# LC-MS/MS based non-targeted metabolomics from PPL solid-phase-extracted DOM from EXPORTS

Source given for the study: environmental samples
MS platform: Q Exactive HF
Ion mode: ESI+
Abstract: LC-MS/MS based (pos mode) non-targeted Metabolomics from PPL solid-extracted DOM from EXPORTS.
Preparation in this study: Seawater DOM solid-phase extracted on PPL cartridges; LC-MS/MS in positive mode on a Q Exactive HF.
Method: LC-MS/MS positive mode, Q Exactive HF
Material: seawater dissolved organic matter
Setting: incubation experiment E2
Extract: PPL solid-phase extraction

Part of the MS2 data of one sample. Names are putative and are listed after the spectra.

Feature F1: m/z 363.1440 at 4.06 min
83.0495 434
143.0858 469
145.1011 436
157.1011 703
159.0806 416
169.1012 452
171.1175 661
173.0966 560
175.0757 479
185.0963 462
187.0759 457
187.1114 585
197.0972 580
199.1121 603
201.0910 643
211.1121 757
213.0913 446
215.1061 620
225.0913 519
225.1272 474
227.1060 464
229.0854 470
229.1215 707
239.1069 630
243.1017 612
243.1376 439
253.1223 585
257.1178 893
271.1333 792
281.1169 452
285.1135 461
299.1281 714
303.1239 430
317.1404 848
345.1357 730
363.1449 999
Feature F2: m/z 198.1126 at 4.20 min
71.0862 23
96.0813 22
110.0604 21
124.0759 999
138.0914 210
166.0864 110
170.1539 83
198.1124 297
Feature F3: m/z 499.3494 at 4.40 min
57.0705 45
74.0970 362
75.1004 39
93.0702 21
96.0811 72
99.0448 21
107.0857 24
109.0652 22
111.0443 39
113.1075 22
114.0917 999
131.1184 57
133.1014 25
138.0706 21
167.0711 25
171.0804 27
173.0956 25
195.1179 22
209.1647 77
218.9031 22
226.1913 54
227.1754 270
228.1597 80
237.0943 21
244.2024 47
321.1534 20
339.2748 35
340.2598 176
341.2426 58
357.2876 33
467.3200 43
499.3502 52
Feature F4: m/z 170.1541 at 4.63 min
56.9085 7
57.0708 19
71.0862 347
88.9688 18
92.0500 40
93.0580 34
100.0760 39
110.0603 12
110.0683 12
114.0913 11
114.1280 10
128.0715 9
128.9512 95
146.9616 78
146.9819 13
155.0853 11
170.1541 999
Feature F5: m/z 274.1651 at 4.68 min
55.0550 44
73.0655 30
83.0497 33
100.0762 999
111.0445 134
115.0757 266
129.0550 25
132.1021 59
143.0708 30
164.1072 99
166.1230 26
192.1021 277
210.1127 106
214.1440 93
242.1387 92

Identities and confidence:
F1 (363.1440): C19H23O7+; most likely C19H22O7 as [M+H]+. No structure assigned. (p = 0.95).
Assigned peaks: 363.1449 C19H23O7+ precursor | 303.1239 C17H19O5+ (C2H4O2 lost) | 299.1281 C18H19O4+ (CH2O2 + H2O lost) | 285.1135 C17H17O4+ (C2H6O3 lost) | 271.1333 C17H19O3+ (C2H4O4 lost) | 257.1178 C16H17O3+ (C3H6O4 lost) | 253.1223 C17H17O2+ (C2H6O5 lost) | 243.1017 C15H15O3+ (C4H8O4 lost) | 239.1069 C16H15O2+ (C3H8O5 lost) | 225.1272 C16H17O+ (C3H6O6 lost) | 225.0913 C15H13O2+ (C4H10O5 lost) | 213.0913 C14H13O2+ (C5H10O5 lost) | 211.1121 C15H15O+ (C4H8O6 lost) | 201.0910 C13H13O2+ (C6H10O5 lost) | 199.1121 C14H15O+ (C5H8O6 lost) | 197.0972 C14H13O+ (C5H10O6 lost) | 187.1114 C13H15O+ (C6H8O6 lost) | 187.0759 C12H11O2+ (C7H12O5 lost) | 185.0963 C13H13O+ (C6H10O6 lost) | 175.0757 C11H11O2+ (C8H12O5 lost) | 173.0966 C12H13O+ (C7H10O6 lost) | 171.1175 C13H15+ (C6H8O7 lost) | 169.1012 C13H13+ (C6H10O7 lost) | 159.0806 C11H11O+ | 157.1011 C12H13+ | 145.1011 C11H13+ | 143.0858 C11H11+ | 83.0495 C5H7O+
F2 (198.1126): C10H16NO3+; most likely C10H15NO3 as [M+H]+. No structure assigned. (p = 0.73).
Assigned peaks: 198.1124 C10H16NO3+ precursor | 166.0864 C9H12NO2+ (CH4O lost) | 138.0914 C8H12NO+ (C2H4O2 lost) | 124.0759 C7H10NO+ (C3H6O2 lost)
F3 (499.3494): C25H47N4O6+; most likely C25H46N4O6 as [M+H]+. No structure assigned. Likely class: Fatty Acyls.
Assigned peaks: 499.3502 C25H47N4O6+ precursor | 340.2598 C18H34N3O3+ (C7H13NO3 lost) | 244.2024 C12H26N3O2+ | 228.1597 C12H22NO3+ | 227.1754 C12H23N2O2+ | 226.1913 C12H24N3O+ | 209.1647 C12H21N2O+ | 131.1184 C6H15N2O+ | 114.0917 C6H12NO+ | 96.0811 C6H10N+ | 74.0970 C4H12N+ | 57.0705 C4H9+
Ranked candidates for C25H46N4O6 [M+H]+: COC(=O)CCCCC(=O)NCCCCCC(=O)NCCCCCC(=O)NCCCCCC(N)=O (in silico) 0.14 | none of these 0.86
F4 (170.1541): Ion formula C10H20NO+; adduct and structure open. May be an in-source fragment.
Assigned peaks: 170.1541 C10H20NO+ precursor | 100.0760 C5H10NO+ (C5H10 lost) | 71.0862 C5H11+ (C5H9NO lost) | 57.0708 C4H9+ (C6H11NO lost)
F5 (274.1651): Ion formula C13H24NO5+; adduct and structure open. Likely class: Fatty Acyls. (p = 1.00).
Assigned peaks: 242.1387 C12H20NO4+ (CH4O lost) | 214.1440 C11H20NO3+ (C2H4O2 lost) | 210.1127 C11H16NO3+ (C2H8O2 lost) | 192.1021 C11H14NO2+ (C2H10O3 lost) | 164.1072 C10H14NO+ (C3H10O4 lost) | 132.1021 C6H14NO2+ (C7H10O3 lost) | 115.0757 C6H11O2+ (C7H13NO3 lost) | 111.0445 C6H7O2+ (C7H17NO3 lost) | 100.0762 C5H10NO+ (C8H14O4 lost) | 55.0550 C4H7+
